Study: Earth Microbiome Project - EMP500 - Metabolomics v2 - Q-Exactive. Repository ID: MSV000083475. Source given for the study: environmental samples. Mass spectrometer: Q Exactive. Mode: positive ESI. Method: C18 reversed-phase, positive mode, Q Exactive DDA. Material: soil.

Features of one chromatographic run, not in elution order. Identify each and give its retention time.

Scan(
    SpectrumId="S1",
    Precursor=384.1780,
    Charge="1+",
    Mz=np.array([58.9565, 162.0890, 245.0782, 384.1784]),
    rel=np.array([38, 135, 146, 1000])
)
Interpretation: The ion is C20H27NNaO5+. (p = 0.97). RT 5.7 min.
Fragment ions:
- 384.1784: C20H27NNaO5+ precursor
- 245.0782: C12H14NaO4+
- 162.0890: C8H13NNaO+

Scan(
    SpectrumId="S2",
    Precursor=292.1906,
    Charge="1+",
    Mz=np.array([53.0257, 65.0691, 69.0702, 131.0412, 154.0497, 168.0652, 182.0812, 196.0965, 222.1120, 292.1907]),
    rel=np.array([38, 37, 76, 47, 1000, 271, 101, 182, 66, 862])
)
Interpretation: Likely formula C17H25NO3 ([M+H]+, ion C17H26NO3+). (p = 0.97). RT 5.1 min.
Structure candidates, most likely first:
- Fusaricide, CCC1Oc2ccn(O)c(=O)c2C2C(C)CC(C)CC12C as [M+H]+ (35%)
- Chromenopyridin A, COn1ccc2c(c1=O)C1C(C)CC(C)CC1(C)C(C)O2 as [M+H]+ (8%)
- COn1ccc(O)c(C2C(C)CC(C)CC(C)(O)C2C)c1=O as [M+H-H2O]+ (4%)
- none of these (53%)
Fragment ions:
- 292.1907: C17H26NO3+ precursor
- 222.1120: C12H16NO3+ loss of C5H10
- 196.0965: C10H14NO3+ loss of C7H12
- 182.0812: C9H12NO3+
- 168.0652: C8H10NO3+
- 154.0497: C7H8NO3+
- 69.0702: C5H9+

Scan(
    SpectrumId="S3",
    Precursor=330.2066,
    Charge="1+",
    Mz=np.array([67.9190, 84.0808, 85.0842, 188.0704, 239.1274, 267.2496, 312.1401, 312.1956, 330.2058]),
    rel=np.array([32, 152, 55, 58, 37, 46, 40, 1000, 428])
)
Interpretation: The ion is C20H28NO3+. (p = 0.97). RT 4.9 min.
Structure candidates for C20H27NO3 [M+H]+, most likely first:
- Hetisine, C=C1CC23CC4C5C6(C)CC(O)CC57C(C2C(O)C1C(O)C37)N4C6 (9%)
- Pseudokobusine, C=C1C2CC3C4N5CC6(C)CCCC47C(C2O)C3(CC5(O)C67)C1O (6%)
- CC1=CC23CC4(O)C5C6(C)CC(O)CC57C(C2C(O)C1CC37)N4C6 (3%)
- none of these (82%)
Fragment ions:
- 330.2058: C20H28NO3+ precursor
- 312.1956: C20H26NO2+ loss of H2O
- 188.0704: C11H10NO2+
- 84.0808: C5H10N+

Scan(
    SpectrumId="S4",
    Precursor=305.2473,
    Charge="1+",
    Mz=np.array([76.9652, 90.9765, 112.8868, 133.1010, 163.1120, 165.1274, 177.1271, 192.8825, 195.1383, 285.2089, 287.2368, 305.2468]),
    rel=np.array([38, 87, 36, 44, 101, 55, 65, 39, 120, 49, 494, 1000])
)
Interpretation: The ion is C20H33O2+. (p = 0.99). RT 6.5 min.
Structure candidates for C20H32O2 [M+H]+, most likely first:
- CC1=CC(O)C(C(C)C=CC2C(C)C3(C)CCC2(C)O3)CC1 (9%)
- mestanolone, CC12CCC(=O)CC1CCC1C2CCC2(C)C1CCC2(C)O (5%)
- none of these (86%)
Fragment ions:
- 305.2468: C20H33O2+ precursor
- 287.2368: C20H31O+ loss of H2O
- 195.1383: C12H19O2+
- 177.1271: C12H17O+
- 165.1274: C11H17O+
- 163.1120: C11H15O+
- 133.1010: C10H13+

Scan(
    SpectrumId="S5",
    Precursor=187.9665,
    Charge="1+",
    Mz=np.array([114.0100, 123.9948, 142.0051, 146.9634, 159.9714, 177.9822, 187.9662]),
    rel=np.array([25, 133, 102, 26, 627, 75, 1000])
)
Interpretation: The ion is C7H4Cl2NO+. (p = 1.00). RT 4.8 min.
Fragment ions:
- 187.9662: C7H4Cl2NO+ precursor
- 159.9714: C6H4Cl2N+ loss of CO
- 123.9948: C6H3ClN+ loss of CHClO

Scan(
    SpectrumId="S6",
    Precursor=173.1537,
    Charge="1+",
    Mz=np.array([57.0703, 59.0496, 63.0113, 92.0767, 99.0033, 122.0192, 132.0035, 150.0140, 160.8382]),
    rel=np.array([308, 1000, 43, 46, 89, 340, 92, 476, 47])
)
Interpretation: Likely formula C10H20O2 ([M+H]+, ion C10H21O2+). (p = 0.94). RT 4.6 min.
Structure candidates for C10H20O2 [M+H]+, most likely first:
- Heptanal propyleneglycol acetal, CCCCCCC1OCC(C)O1 (44%)
- none of these (56%)
Fragment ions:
- 59.0496: C3H7O+
- 57.0703: C4H9+

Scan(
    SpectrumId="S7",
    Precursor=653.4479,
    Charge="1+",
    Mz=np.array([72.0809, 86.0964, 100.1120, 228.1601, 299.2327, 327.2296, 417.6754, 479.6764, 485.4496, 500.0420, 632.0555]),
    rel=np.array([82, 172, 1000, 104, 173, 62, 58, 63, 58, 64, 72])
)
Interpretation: Likely formula C34H60N4O8 ([M+H]+, ion C34H61N4O8+). Likely class: Peptidomimetics. (p = 0.97). RT 7.7 min.
Structure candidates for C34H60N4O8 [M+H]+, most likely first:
- CC(C)CC1NC(=O)C(C(C)C)NC(=O)C(C(C)C)OC(=O)C(CC(C)C)N(C)C(=O)C(C(C)C)NC(=O)C(CC(C)C)OC1=O (10%)
- Sporidesmolide II, CCC(C)C1N=C(O)C(C(C)C)OC(=O)C(CC(C)C)N(C)C(=O)C(C(C)C)N=C(O)C(C(C)C)OC(=O)C(CC(C)C)N=C1O (8%)
- none of these (82%)
Fragment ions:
- 299.2327: C16H31N2O3+
- 228.1601: C12H22NO3+
- 100.1120: C6H14N+
- 86.0964: C5H12N+
- 72.0809: C4H10N+

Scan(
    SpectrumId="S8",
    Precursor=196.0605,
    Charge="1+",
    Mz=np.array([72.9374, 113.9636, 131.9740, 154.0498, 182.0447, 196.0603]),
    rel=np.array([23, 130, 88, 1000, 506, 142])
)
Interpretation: Likely formula C9H9NO4 ([M+H]+, ion C9H10NO4+). (p = 0.94). RT 3.0 min.
Structure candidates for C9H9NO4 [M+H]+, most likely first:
- COC(=O)c1cccc(C(=O)OC)n1 (40%)
- dimethyl pyridine-2,5-dicarboxylate, COC(=O)c1ccc(C(=O)OC)nc1 (4%)
- none of these (56%)
Fragment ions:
- 196.0603: C9H10NO4+ precursor
- 182.0447: C8H8NO4+ loss of CH2
- 154.0498: C7H8NO3+ loss of C2H2O

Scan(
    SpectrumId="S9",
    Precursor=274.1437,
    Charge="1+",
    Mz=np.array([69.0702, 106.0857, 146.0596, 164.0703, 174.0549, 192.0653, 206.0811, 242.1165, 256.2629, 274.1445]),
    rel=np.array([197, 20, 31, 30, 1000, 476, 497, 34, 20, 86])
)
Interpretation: Likely formula C16H19NO3 ([M+H]+, ion C16H20NO3+). Likely class: Indoles and derivatives. (p = 0.77). RT 5.9 min.
Fragment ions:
- 274.1445: C16H20NO3+ precursor
- 206.0811: C11H12NO3+ loss of C5H8
- 192.0653: C10H10NO3+ loss of C6H10
- 174.0549: C10H8NO2+
- 69.0702: C5H9+
